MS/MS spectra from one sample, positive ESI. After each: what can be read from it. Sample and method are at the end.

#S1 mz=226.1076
DOMINANT:
126.055 [C6H8NO2+]; 226.107 [C11H16NO4+ precursor]
MAJOR:
101.060 [C5H9O2+]; 108.044 [C6H6NO+]
MINOR:
55.055 [C4H7+]; 83.049 [C5H7O+]; 208.097 [C11H14NO3+]
TRACE:
59.050 [C3H7O+]; 96.044 [C5H6NO+]; 110.071
ID: Ion C11H16NO4+, likely [M+H]+ of C11H15NO4; structure open. Estimated probability 0.86. tR 0.4 min.

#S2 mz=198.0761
DOMINANT:
154.050 [C7H8NO3+]; 198.076 [C9H12NO4+ precursor]
MINOR:
87.044 [C4H7O2+]; 112.039 [C5H6NO2+]; 136.039 [C7H6NO2+]; 152.070 [C8H10NO2+]; 179.991; 180.065 [C9H10NO3+]
TRACE:
96.044 [C5H6NO+]; 110.071
ID: Ion formula C9H12NO4+; adduct and structure open. Estimated probability 0.99. tR 0.3 min.

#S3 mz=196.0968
DOMINANT:
96.044 [C5H6NO+]; 196.097 [C10H14NO3+ precursor]
MAJOR:
101.060 [C5H9O2+]
MINOR:
55.055 [C4H7+]; 83.049 [C5H7O+]
TRACE:
59.050 [C3H7O+]; 87.044 [C4H7O2+]; 110.060 [C6H8NO+]
ID: Ion formula C10H14NO3+; adduct and structure open. Estimated probability 0.99. tR 0.4 min.
Structure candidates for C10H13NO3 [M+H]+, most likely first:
- 5-(4-oxo-1-pyridinyl)pentanoic acid, O=C(O)CCCCn1ccc(=O)cc1: 14%
- O=C([O-])CCCC[n+]1cccc(O)c1 (in silico): 3%
- not listed: 83%

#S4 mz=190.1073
DOMINANT:
84.081 [C5H10N+]; 126.091 [C7H12NO+]; 190.107 [C8H16NO4+ precursor]
MAJOR:
87.044 [C4H7O2+]; 101.060 [C5H9O2+]; 130.086 [C6H12NO2+]; 144.102 [C7H14NO2+]; 172.097 [C8H14NO3+]
MINOR:
112.076 [C6H10NO+]; 129.102
ID: Ion formula C8H16NO4+; adduct and structure open. Likely class: Carboxylic acids and derivatives. Estimated probability 1.00. tR 0.3 min.

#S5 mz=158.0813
DOMINANT:
112.076 [C6H10NO+]; 158.081 [C7H12NO3+ precursor]
MAJOR:
112.112
MINOR:
84.045 [C4H6NO+]; 142.123
TRACE:
84.081 [C5H10N+]; 98.060 [C5H8NO+]; 99.044 [C5H7O2+]; 125.003; 130.086 [C6H12NO2+]
ID: Ion formula C7H12NO3+; adduct and structure open. Likely class: Carboxylic acids and derivatives. Estimated probability 1.00. tR 0.5 min.
Structure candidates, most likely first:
- 2-(ethylamino)pentanedioic acid, CCNC(CCC(=O)O)C(=O)O as [M+H-H2O]+: 10%
- 1-ethyl-5-oxopyrrolidine-2-carboxylic acid, CCN1C(=O)CCC1C(=O)O as [M+H]+: 6%
- not listed: 84%

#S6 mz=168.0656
DOMINANT:
168.065 [C8H10NO3+ precursor]
MAJOR:
96.044 [C5H6NO+]; 122.060 [C7H8NO+]; 138.055 [C7H8NO2+]
MINOR:
94.065 [C6H8N+]; 108.044 [C6H6NO+]; 124.076 [C7H10NO+]; 126.055 [C6H8NO2+]; 140.071 [C7H10NO2+]; 150.055 [C8H8NO2+]
ID: Ion formula C8H10NO3+; adduct and structure open. Estimated probability 1.00. tR 0.4 min.

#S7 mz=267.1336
DOMINANT:
267.134 [C13H19N2O4+ precursor]
MINOR:
96.044 [C5H6NO+]; 101.060 [C5H9O2+]; 168.065 [C8H10NO3+]
TRACE:
55.055 [C4H7+]; 84.081 [C5H10N+]; 136.062; 166.086 [C9H12NO2+]; 249.087; 250.107 [C13H16NO4+]
ID: Ion formula C13H19N2O4+; adduct and structure open. Estimated probability 0.92. tR 0.7 min.

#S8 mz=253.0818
DOMINANT:
253.082 [C11H13N2O5+ precursor]
MAJOR:
161.071 [C9H9N2O+]; 207.076 [C10H11N2O3+]
MINOR:
101.060 [C5H9O2+]; 118.065 [C8H8N+]; 136.062; 144.044 [C9H6NO+]; 152.070 [C8H10NO2+]; 172.039 [C10H6NO2+]; 208.061 [C10H10NO4+]
ID: Ion C11H13N2O5+, likely [M+H]+ of C11H12N2O5; structure open. Estimated probability 0.85. tR 0.4 min.
Structure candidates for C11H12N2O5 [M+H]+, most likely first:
- 2-[(2-aminobenzoyl)amino]butanedioic acid, Nc1ccccc1C(=O)NC(CC(=O)O)C(=O)O: 10%
- not listed: 90%

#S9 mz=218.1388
DOMINANT:
158.118 [C8H16NO2+]; 218.139 [C10H20NO4+ precursor]
MAJOR:
84.081 [C5H10N+]; 101.060 [C5H9O2+]
MINOR:
100.076 [C5H10NO+]; 129.102; 130.086 [C6H12NO2+]; 140.107 [C8H14NO+]; 174.103; 182.118 [C10H16NO2+]
ID: Ion formula C10H20NO4+; adduct and structure open. Likely class: Carboxylic acids and derivatives. Estimated probability 0.99. tR 0.4 min.

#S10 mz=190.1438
DOMINANT:
190.144 [C9H20NO3+ precursor]
MAJOR:
101.060 [C5H9O2+]; 154.123 [C9H16NO+]
MINOR:
55.055 [C4H7+]; 72.081 [C4H10N+]; 84.081 [C5H10N+]; 112.076 [C6H10NO+]; 126.091 [C7H12NO+]; 130.086 [C6H12NO2+]; 172.133 [C9H18NO2+]
ID: Ion C9H20NO3+, likely [M+H]+ of C9H19NO3; structure open. Estimated probability 0.99. tR 0.4 min.
Structure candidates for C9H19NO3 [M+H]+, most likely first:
- CC(O)C(C)NCCCCC(=O)O (in silico): 8%
- 5-(4-hydroxybutylamino)pentanoic acid, O=C(O)CCCCNCCCCO: 7%
- not listed: 85%

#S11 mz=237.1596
DOMINANT:
237.159 [C13H21N2O2+ precursor]
MAJOR:
101.060 [C5H9O2+]; 137.107 [C8H13N2+]; 138.055 [C7H8NO2+]
MINOR:
55.055 [C4H7+]; 83.049 [C5H7O+]; 84.081 [C5H10N+]; 192.057; 219.113
TRACE:
58.066 [C3H8N+]
ID: Ion formula C13H21N2O2+; adduct and structure open. Estimated probability 0.99. tR 0.7 min.

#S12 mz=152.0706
DOMINANT:
152.071 [C8H10NO2+ precursor]
MAJOR:
134.060 [C8H8NO+]
TRACE:
58.066; 100.024; 105.003; 106.065 [C7H8N+]; 108.044 [C6H6NO+]; 124.076 [C7H10NO+]; 128.019; 129.020
ID: Ion formula C8H10NO2+; adduct and structure open. Estimated probability 0.92. tR 0.3 min.
Structure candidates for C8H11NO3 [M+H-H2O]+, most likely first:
- 1-(2-hydroxyethyl)-5-(hydroxymethyl)pyrrole-2-carbaldehyde, O=Cc1ccc(CO)n1CCO: 29%
- not listed: 71%

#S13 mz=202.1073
DOMINANT:
202.107 [C9H16NO4+ precursor]
MAJOR:
142.086 [C7H12NO2+]; 184.097 [C9H14NO3+]
MINOR:
72.045 [C3H6NO+]; 73.029 [C3H5O2+]; 86.096 [C5H12N+]; 98.024 [C4H4NO2+]; 116.034 [C4H6NO3+ from *C(=O)NCCC(=O)O]; 124.076 [C7H10NO+]; 160.097 [C7H14NO3+]
ID: Putatively pantothenic acid (C9H17NO5, [M+H-H2O]+): CC(C)(CO)C(O)C(=O)NCCC(=O)O. Belongs to Organic oxygen compounds > Organooxygen compounds. tR 0.5 min.

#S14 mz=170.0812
DOMINANT:
170.081 [C8H12NO3+ precursor]
MAJOR:
100.076 [C5H10NO+]; 126.055 [C6H8NO2+]
MINOR:
108.044 [C6H6NO+]; 152.071 [C8H10NO2+]
TRACE:
70.065 [C4H8N+]; 84.045 [C4H6NO+]; 110.060 [C6H8NO+]; 124.076 [C7H10NO+]; 152.082
ID: Ion formula C8H12NO3+; adduct and structure open. Estimated probability 0.99. tR 0.3 min.

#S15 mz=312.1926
DOMINANT:
70.065 [C4H8N+]; 213.123 [C10H17N2O3+]
MINOR:
84.081 [C5H10N+]; 100.075 [C5H10NO+]; 116.071 [C5H10NO2+]; 295.166 [C15H23N2O4+]
TRACE:
101.060 [C5H9O2+]; 136.076 [C8H10NO+]; 165.055 [C9H9O3+]; 197.128 [C10H17N2O2+]
ID: Ion C15H26N3O4+, likely [M+H]+ of C15H25N3O4; structure open. Estimated probability 0.96. tR 0.5 min.
Structure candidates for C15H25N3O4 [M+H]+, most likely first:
- NCCCCC(=O)N1CCCC1C(=O)N1CCCC1C(=O)O (in silico): 16%
- Val-pro-pro, CC(C)C(N)C(=O)N1CCCC1C(=O)N1CCCC1C(=O)O: 8%
- not listed: 76%

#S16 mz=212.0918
DOMINANT:
212.091 [C10H14NO4+ precursor]
MINOR:
87.044 [C4H7O2+]; 108.044 [C6H6NO+]; 126.055 [C6H8NO2+]; 152.071 [C8H10NO2+]; 184.097 [C9H14NO3+]; 194.081 [C10H12NO3+]
TRACE:
96.044 [C5H6NO+]; 166.086 [C9H12NO2+]; 168.066 [C8H10NO3+]
ID: Ion C10H14NO4+, likely [M+H]+ of C10H13NO4; structure open. Estimated probability 0.79. tR 0.3 min.
Structure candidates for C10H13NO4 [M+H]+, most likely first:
- 4-[2-formyl-5-(hydroxymethyl)pyrrol-1-yl]butanoic acid, O=Cc1ccc(CO)n1CCCC(=O)O: 14%
- not listed: 86%

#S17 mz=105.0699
DOMINANT:
105.070 [C8H9+ precursor]
MINOR:
79.054 [C6H7+]; 103.054
TRACE:
53.039 [C4H5+]; 58.066; 80.058; 95.049; 97.008
ID: Ion formula C8H9+; adduct and structure open. Estimated probability 1.00. tR 0.7 min.

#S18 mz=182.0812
DOMINANT:
87.044 [C4H7O2+]; 96.044 [C5H6NO+]; 182.081 [C9H12NO3+ precursor]
MAJOR:
136.076 [C8H10NO+]
MINOR:
119.049 [C8H7O+]; 123.044 [C7H7O2+]; 138.055 [C7H8NO2+]; 164.070 [C9H10NO2+]; 165.055 [C9H9O3+]
TRACE:
147.044 [C9H7O2+]
ID: Ion formula C9H12NO3+; adduct and structure open. Estimated probability 1.00. tR 0.3 min.

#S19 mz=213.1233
DOMINANT:
70.065 [C4H8N+]
MAJOR:
116.070 [C5H10NO2+]; 184.097 [C9H14NO3+]; 213.123 [C10H17N2O3+ precursor]
MINOR:
72.081 [C4H10N+]; 84.081 [C5H10N+]; 86.096 [C5H12N+]
TRACE:
112.039 [C5H6NO2+]; 168.066 [C8H10NO3+]; 185.100
ID: Ion formula C10H17N2O3+; adduct and structure open. Likely class: Carboxylic acids and derivatives. Estimated probability 1.00. tR 0.7 min.

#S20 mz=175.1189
DOMINANT:
70.065 [C4H8N+]; 116.071 [C5H10NO2+]
MAJOR:
60.056; 87.044; 98.060 [C5H8NO+]; 175.119 [C6H15N4O2+ precursor]
MINOR:
101.060; 112.076; 130.098 [C5H12N3O+]; 158.093 [C6H12N3O2+]
ID: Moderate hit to Arginine, N=C(N)NCCCC(N)C(=O)O; C6H14N4O2 as [M+H]+. The formula is firmer than the structure. Compound class: Organic acids and derivatives > Carboxylic acids and derivatives. tR 0.3 min.

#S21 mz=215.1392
DOMINANT:
198.112 [C10H16NO3+]
MAJOR:
116.071 [C5H10NO2+]
MINOR:
70.065 [C4H8N+]; 215.139 [C10H19N2O3+ precursor]
TRACE:
72.080 [C4H10N+]; 84.080 [C5H10N+]; 100.076 [C5H10NO+]; 126.091 [C7H12NO+]; 196.108; 199.116
ID: Ion C10H19N2O3+, likely [M+H]+ of C10H18N2O3; structure open. Likely class: Carboxylic acids and derivatives. Estimated probability 0.95. tR 0.4 min.
Structure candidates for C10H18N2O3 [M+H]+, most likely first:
- 1-(5-aminopentanoyl)pyrrolidine-2-carboxylic acid, NCCCCC(=O)N1CCCC1C(=O)O (in silico): 19%
- not listed: 81%

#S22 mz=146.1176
DOMINANT:
86.097 [C5H12N+]; 122.019; 128.951
MAJOR:
72.081 [C4H10N+]; 84.081 [C5H10N+]; 87.044 [C4H7O2+]; 100.112 [C6H14N+]; 146.117 [C7H16NO2+ precursor]
MINOR:
91.054; 112.112
ID: Ion formula C7H16NO2+; adduct and structure open. Estimated probability 0.96. tR 0.8 min.

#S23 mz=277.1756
DOMINANT:
100.076 [C5H10NO+]; 118.086 [C5H12NO2+]
MINOR:
277.176 [C12H25N2O5+ precursor]
TRACE:
72.081; 82.065 [C5H8N+]; 88.076 [C4H10NO+]; 259.165 [C12H23N2O4+]
ID: Ion C12H25N2O5+, likely [M+H]+ of C12H24N2O5; structure open. Likely class: Carboxylic acids and derivatives. Estimated probability 1.00. tR 0.7 min.

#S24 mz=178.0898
DOMINANT:
133.032 [C5H9O2S+]
MINOR:
84.081 [C5H10N+]; 130.086 [C6H12NO2+]; 132.084 [C6H14NS+]; 178.089 [C7H16NO2S+ precursor]
TRACE:
58.066 [C3H8N+]; 61.011 [C2H5S+]; 87.026 [C4H7S+]; 102.055 [C4H8NO2+]
ID: Ion C7H16NO2S+, likely [M+H]+ of C7H15NO2S; structure open. Likely class: Carboxylic acids and derivatives. Estimated probability 1.00. tR 0.4 min.
Structure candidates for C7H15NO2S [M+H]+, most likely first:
- 2-(dimethylamino)-4-methylsulfanylbutanoic acid, CSCCC(C(=O)O)N(C)C: 35%
- 2-(ethylamino)-4-methylsulfanylbutanoic acid, CCNC(CCSC)C(=O)O: 6%
- not listed: 59%

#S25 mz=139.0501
DOMINANT:
121.040 [C6H5N2O+]; 139.050 [C6H7N2O2+ precursor]
MINOR:
81.045; 93.045 [C5H5N2+]; 95.060 [C5H7N2+]; 96.044
TRACE:
122.071
ID: C6H6N2O2, [M+H]+: Urocanic acid or an isomer (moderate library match). O=C(O)C=Cc1c[nH]cn1. Compound class: Azoles. tR 0.3 min.

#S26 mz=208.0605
DOMINANT:
162.055 [C9H8NO2+]
MINOR:
108.081 [C7H10N+]
TRACE:
55.055 [C4H7+]; 101.060; 107.049; 131.049; 147.080; 163.058; 190.050 [C10H8NO3+]; 208.061 [C10H10NO4+ precursor]
ID: Ion C10H10NO4+, likely [M+H]+ of C10H9NO4; structure open. Estimated probability 0.92. tR 0.6 min.

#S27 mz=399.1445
DOMINANT:
136.062 [C5H6N5+ protonated adenine]; 250.093 [C10H12N5O3+ from *CC1OC(n2cnc3c(N)ncnc32)C(O)C1O]
MAJOR:
97.028 [C5H5O2+]; 102.055 [C4H8NO2+]
MINOR:
84.081; 198.985; 298.095
TRACE:
56.050 [C3H6N+]; 69.034 [C4H5O+]; 130.086
ID: Level 2: S-adenosyl-L-methionine | C15H22N6O5S | [M+H]+ | C[S+](CCC(N)C(=O)[O-])CC1OC(n2cnc3c(N)ncnc32)C(O)C1O. Class: Nucleosides, nucleotides, and analogues > 5-deoxyribonucleosides. tR 0.3 min.

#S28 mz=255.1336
DOMINANT:
255.133 [C12H19N2O4+ precursor]
MINOR:
70.065 [C4H8N+]; 84.081 [C5H10N+]; 87.044 [C4H7O2+]; 101.060 [C5H9O2+]; 126.055 [C6H8NO2+]; 133.032; 151.063 [C8H9NO2+•]; 155.081 [C7H11N2O2+]; 210.111
ID: Ion C12H19N2O4+, likely [M+H]+ of C12H18N2O4; structure open. Likely class: Carboxylic acids and derivatives. Estimated probability 0.92. tR 0.5 min.
Structure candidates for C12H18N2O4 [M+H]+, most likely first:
- Pyridosine, Cc1cc(=O)c(O)cn1CCCCC(N)C(=O)O: 17%
- Furosine, NC(CCCCNCC(=O)c1ccco1)C(=O)O: 7%
- Cc1c(O)c(=O)ccn1CCCCC(N)C(=O)O: 4%
- not listed: 72%

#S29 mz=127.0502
DOMINANT:
127.050 [C5H7N2O2+ precursor]
MAJOR:
110.024 [C5H4NO2+]
MINOR:
84.045 [C4H6NO+]
TRACE:
56.050 [C3H6N+]; 82.029 [C4H4NO+]; 82.065; 84.081; 84.960; 109.029; 109.040 [C5H5N2O+]
ID: Tentative: Thymine (C5H6N2O2, [M+H]+), Oc1nc(O)ncc1C, or a close isomer. (Organoheterocyclic compounds / Diazines). tR 0.5 min.

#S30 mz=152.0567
DOMINANT:
152.057 [C5H6N5O+ precursor]
MINOR:
110.035 [C4H4N3O+]
TRACE:
79.054; 109.051 [C4H5N4+]; 110.060; 124.076; 128.045; 134.060; 135.030 [C5H3N4O+]; 136.014
ID: Ion formula C5H6N5O+; adduct and structure open. Likely class: Imidazopyrimidines. Estimated probability 1.00. tR 0.4 min.

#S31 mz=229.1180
DOMINANT:
229.118 [C10H17N2O4+ precursor]
MAJOR:
70.065 [C4H8N+]; 100.076 [C5H10NO+]; 116.071 [C5H10NO2+]
MINOR:
72.081 [C4H10N+]; 84.081 [C5H10N+]; 183.112 [C9H15N2O2+]; 184.060 [C8H10NO4+]; 211.107 [C10H15N2O3+]; 212.128
ID: Ion formula C10H17N2O4+; adduct and structure open. Likely class: Carboxylic acids and derivatives. Estimated probability 1.00. tR 0.4 min.
Structure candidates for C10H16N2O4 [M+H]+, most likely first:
- Hydroxyprolyl-Proline, O=C(O)C1CCCN1C(=O)C1CC(O)CN1: 16%
- not listed: 84%

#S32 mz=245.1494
DOMINANT:
245.149 [C11H21N2O4+ precursor]
MAJOR:
100.076 [C5H10NO+]
MINOR:
70.065 [C4H8N+]; 84.081 [C5H10N+]; 101.060 [C5H9O2+]; 118.086 [C5H12NO2+]
TRACE:
55.055 [C4H7+]; 116.071 [C5H10NO2+]; 128.107 [C7H14NO+]; 200.128 [C10H18NO3+]
ID: Ion formula C11H21N2O4+; adduct and structure open. Likely class: Carboxylic acids and derivatives. Estimated probability 1.00. tR 0.5 min.

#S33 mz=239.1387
DOMINANT:
239.138 [C12H19N2O3+ precursor]
MINOR:
58.066 [C3H8N+]; 84.081 [C5H10N+]; 101.060 [C5H9O2+]; 102.092 [C5H12NO+]; 124.040 [C6H6NO2+]; 125.015; 194.082 [C10H12NO3+]; 195.058; 221.037
ID: Ion formula C12H19N2O3+; adduct and structure open. Estimated probability 0.99. tR 0.6 min.

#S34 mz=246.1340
DOMINANT:
246.134 [C11H20NO5+ precursor]
MAJOR:
84.081 [C5H10N+]; 182.118 [C10H16NO2+]; 200.128 [C10H18NO3+]
MINOR:
100.076 [C5H10NO+]; 101.060 [C5H9O2+]; 128.071 [C6H10NO2+]; 130.086 [C6H12NO2+]; 210.113 [C11H16NO3+]; 228.122 [C11H18NO4+]
ID: Ion C11H20NO5+, likely [M+H]+ of C11H19NO5; structure open. Likely class: Carboxylic acids and derivatives. Estimated probability 0.82. tR 0.4 min.

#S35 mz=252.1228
DOMINANT:
152.071 [C8H10NO2+]; 252.123 [C13H18NO4+ precursor]
MAJOR:
101.060 [C5H9O2+]; 136.062
MINOR:
55.055 [C4H7+]; 83.049 [C5H7O+]; 161.071; 207.077
TRACE:
84.081 [C5H10N+]; 172.039 [C10H6NO2+]
ID: Ion formula C13H18NO4+; adduct and structure open. Estimated probability 0.99. tR 0.4 min.

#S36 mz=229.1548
DOMINANT:
116.071 [C5H10NO2+]
MAJOR:
70.065 [C4H8N+]; 212.128 [C11H18NO3+]; 229.154 [C11H21N2O3+ precursor]
MINOR:
84.081 [C5H10N+]; 114.091 [C6H12NO+]
TRACE:
72.081 [C4H10N+]; 100.076 [C5H10NO+]; 183.113 [C9H15N2O2+]; 211.108
ID: Ion C11H21N2O3+, likely [M+H]+ of C11H20N2O3; structure open. Likely class: Carboxylic acids and derivatives. Estimated probability 0.97. tR 0.5 min.
Structure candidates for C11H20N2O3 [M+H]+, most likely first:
- 1-(6-aminohexanoyl)pyrrolidine-2-carboxylic acid, NCCCCCC(=O)N1CCCC1C(=O)O (in silico): 19%
- not listed: 81%

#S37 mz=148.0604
DOMINANT:
84.044 [C4H6NO+]
MAJOR:
102.055 [C4H8NO2+]
MINOR:
130.050 [C5H8NO3+]
TRACE:
60.081; 84.081; 88.039; 119.049; 148.060 [C5H10NO4+ precursor]
ID: C5H9NO4, seen as [M+H]+. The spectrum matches glutamic acid, NC(CCC(=O)O)C(=O)O (MSI level 2). Compound class: Organic acids and derivatives > Carboxylic acids and derivatives. tR 0.4 min.

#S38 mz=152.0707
DOMINANT:
124.076 [C7H10NO+]; 152.071 [C8H10NO2+ precursor]
MAJOR:
134.060 [C8H8NO+]
MINOR:
70.942; 81.070 [C6H9+]; 110.060 [C6H8NO+]; 111.969; 125.060 [C7H9O2+]
TRACE:
79.054 [C6H7+]; 107.049 [C7H7O+]
ID: Ion formula C8H10NO2+; adduct and structure open. Estimated probability 1.00. tR 0.8 min.

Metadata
Sample origin: Mus musculus
Acquired on: Q Exactive
Study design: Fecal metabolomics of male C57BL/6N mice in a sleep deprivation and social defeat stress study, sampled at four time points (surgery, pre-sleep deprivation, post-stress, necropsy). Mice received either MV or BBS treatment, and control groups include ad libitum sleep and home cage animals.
Run details: treatment: BBS (control); strain: C57BL/6N; extract: methanol-water (1:1); latitude and longitude as deposited: 42.06 N, 87.67 W; method: C18 reverse phase, positive mode, Q Exactive; sleep: ad libitum; material: stool; time: surgery
Study: ONR Primary - Stool
Keywords: sleep, GNPS, ONR, Stool, Metabolomics
